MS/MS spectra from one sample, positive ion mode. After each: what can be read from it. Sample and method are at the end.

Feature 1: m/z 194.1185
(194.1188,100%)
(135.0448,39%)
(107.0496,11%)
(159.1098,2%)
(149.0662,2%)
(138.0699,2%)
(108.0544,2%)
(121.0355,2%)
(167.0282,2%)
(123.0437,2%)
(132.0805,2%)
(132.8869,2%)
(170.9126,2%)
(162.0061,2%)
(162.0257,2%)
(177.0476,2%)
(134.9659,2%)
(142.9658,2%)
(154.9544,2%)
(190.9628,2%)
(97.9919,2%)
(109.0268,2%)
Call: Ion formula C11H16NO2+; adduct and structure open. Elutes at 2.5 min.
Peak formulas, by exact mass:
- 107.0496 C7H7O+ (loss of C4H9NO)
- 123.0437 C7H7O2+ (loss of C4H9N)
- 132.0805 C9H10N+ (loss of C2H6O2)
- 135.0448 C8H7O2+ (loss of C3H9N)
- 194.1188 C11H16NO2+ precursor

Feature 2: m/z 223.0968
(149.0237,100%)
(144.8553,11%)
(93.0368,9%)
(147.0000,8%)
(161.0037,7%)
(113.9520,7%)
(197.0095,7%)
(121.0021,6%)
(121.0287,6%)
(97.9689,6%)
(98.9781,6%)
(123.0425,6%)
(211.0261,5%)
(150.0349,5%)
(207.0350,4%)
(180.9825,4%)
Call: Likely formula C12H14O4 ([M+H]+, ion C12H15O4+). Elutes at 3.7 min.
Peak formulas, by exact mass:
- 121.0287 C7H5O2+ (loss of C5H10O2)
- 149.0237 C8H5O3+ (loss of C4H10O)
Chance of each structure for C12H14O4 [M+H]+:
- Diethyl phthalate, CCOC(=O)c1ccccc1C(=O)OCC (0.43)
- Monobutyl phthalate, CCCCOC(=O)c1ccccc1C(=O)O (0.08)
- not listed (0.49)

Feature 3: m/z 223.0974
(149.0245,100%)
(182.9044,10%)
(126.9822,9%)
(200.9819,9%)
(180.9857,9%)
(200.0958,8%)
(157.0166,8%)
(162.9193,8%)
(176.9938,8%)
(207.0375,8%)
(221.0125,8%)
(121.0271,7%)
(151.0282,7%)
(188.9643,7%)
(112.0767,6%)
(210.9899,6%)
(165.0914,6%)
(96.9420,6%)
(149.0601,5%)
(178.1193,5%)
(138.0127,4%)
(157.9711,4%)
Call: Likely formula C12H14O4 ([M+H]+, ion C12H15O4+). Elutes at 3.7 min.
Peak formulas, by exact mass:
- 149.0245 C8H5O3+ (loss of C4H10O)
- 149.0601 C9H9O2+ (loss of C3H6O2)
- 165.0914 C10H13O2+ (loss of C2H2O2)
Chance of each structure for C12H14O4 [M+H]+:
- Diethyl phthalate, CCOC(=O)c1ccccc1C(=O)OCC (0.34)
- Monobutyl phthalate, CCCCOC(=O)c1ccccc1C(=O)O (0.05)
- not listed (0.61)

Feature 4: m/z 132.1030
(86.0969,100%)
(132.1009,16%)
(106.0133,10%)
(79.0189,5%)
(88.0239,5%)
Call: Likely formula C6H13NO2 ([M+H]+, ion C6H14NO2+). Likely class: Carboxylic acids and derivatives. Elutes at 5.6 min.
Peak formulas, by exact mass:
- 86.0969 C5H12N+ (loss of CH2O2)
- 132.1009 C6H14NO2+ precursor

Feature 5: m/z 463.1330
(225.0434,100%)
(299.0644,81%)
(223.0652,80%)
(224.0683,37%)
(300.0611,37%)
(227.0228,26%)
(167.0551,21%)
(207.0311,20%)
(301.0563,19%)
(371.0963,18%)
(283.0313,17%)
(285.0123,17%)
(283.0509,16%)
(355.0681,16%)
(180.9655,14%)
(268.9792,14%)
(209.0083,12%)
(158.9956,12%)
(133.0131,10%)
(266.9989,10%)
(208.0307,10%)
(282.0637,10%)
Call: Ion formula C23H22F3N2O3S+; adduct and structure open. Elutes at 6.6 min.
Peak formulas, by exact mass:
- 180.9655 C4HF2NO3S+•
- 207.0311 C5H10F3O3S+
- 355.0681 C19H10F3N2O2+ (loss of C4H12OS)

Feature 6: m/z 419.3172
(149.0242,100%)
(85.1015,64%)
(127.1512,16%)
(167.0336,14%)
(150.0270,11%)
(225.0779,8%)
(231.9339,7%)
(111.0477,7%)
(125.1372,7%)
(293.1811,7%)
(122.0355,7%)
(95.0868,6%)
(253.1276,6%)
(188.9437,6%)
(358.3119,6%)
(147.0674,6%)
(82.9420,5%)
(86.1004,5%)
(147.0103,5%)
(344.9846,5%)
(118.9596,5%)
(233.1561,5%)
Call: Likely formula C26H42O4 ([M+H]+, ion C26H43O4+). Likely class: Benzene and substituted derivatives. Elutes at 8.6 min.
Peak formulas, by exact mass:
- 85.1015 C6H13+
- 95.0868 C7H11+
- 149.0242 C8H5O3+
- 167.0336 C8H7O4+
Chance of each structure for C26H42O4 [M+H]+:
- Diisononyl phthalate, CC(C)CCCCCCOC(=O)c1ccccc1C(=O)OCCCCCCC(C)C (0.10)
- Di(2,6-dimethyl-4-heptyl) phthalate, CC(C)CC(CC(C)C)OC(=O)c1ccccc1C(=O)OC(CC(C)C)CC(C)C (0.10)
- Dinonyl phthalate, CCCCCCCCCOC(=O)c1ccccc1C(=O)OCCCCCCCCC (0.03)
- Octyl decyl phthalate, CCCCCCCCCCOC(=O)c1ccccc1C(=O)OCCCCCCCC (0.03)
- not listed (0.74)

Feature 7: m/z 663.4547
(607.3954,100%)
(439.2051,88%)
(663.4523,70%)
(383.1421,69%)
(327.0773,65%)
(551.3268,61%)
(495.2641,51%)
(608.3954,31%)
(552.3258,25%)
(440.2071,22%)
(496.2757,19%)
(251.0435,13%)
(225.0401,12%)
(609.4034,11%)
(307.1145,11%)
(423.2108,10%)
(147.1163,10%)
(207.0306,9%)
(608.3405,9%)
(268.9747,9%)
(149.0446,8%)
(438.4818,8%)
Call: Formula C42H63O4P, ion [M+H]+. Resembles Tris(2,4-di-tert-butylphenyl)phosphate (CC(C)(C)c1ccc(OP(=O)(Oc2ccc(C(C)(C)C)cc2C(C)(C)C)Oc2ccc(C(C)(C)C)cc2C(C)(C)C)c(C(C)(C)C)c1) but not peak for peak; possibly an isomer. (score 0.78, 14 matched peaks). Elutes at 9.3 min.
Peak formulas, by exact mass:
- 327.0773 C18H16O4P+
- 383.1421 C22H24O4P+
- 439.2051 C26H32O4P+
- 495.2641 C30H40O4P+ (loss of C12H24)
- 496.2757 C30H41O4P+•
- 551.3268 C34H48O4P+ (loss of C8H16)
- 607.3954 C38H56O4P+ (loss of C4H8)
- 608.3954 C38H57O4P+•
- 609.4034 C38H58O4P+ (loss of C4H6)
- 663.4523 C42H64O4P+ precursor

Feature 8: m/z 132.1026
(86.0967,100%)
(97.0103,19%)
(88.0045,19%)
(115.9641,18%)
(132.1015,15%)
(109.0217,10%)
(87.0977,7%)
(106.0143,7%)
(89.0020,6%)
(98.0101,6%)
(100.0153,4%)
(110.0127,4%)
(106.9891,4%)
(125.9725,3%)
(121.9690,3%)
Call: Likely formula C6H13NO2 ([M+H]+, ion C6H14NO2+). Likely class: Carboxylic acids and derivatives. Elutes at 9.4 min.
Peak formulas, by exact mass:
- 86.0967 C5H12N+ (loss of CH2O2)
- 132.1015 C6H14NO2+ precursor
Chance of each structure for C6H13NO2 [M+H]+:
- Leucine, CC(C)CC(N)C(=O)O (0.13)
- Isoleucine, CCC(C)C(N)C(=O)O (0.06)
- Norleucine, CCCCC(N)C(=O)O (0.04)
- not listed (0.77)

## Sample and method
MS platform: maXis
Run type: blank
Data set: CMI - UVA Fecal Metabolomics 10.11.2018
Keywords: CMI, GNPS, Fecal, Metabolomics
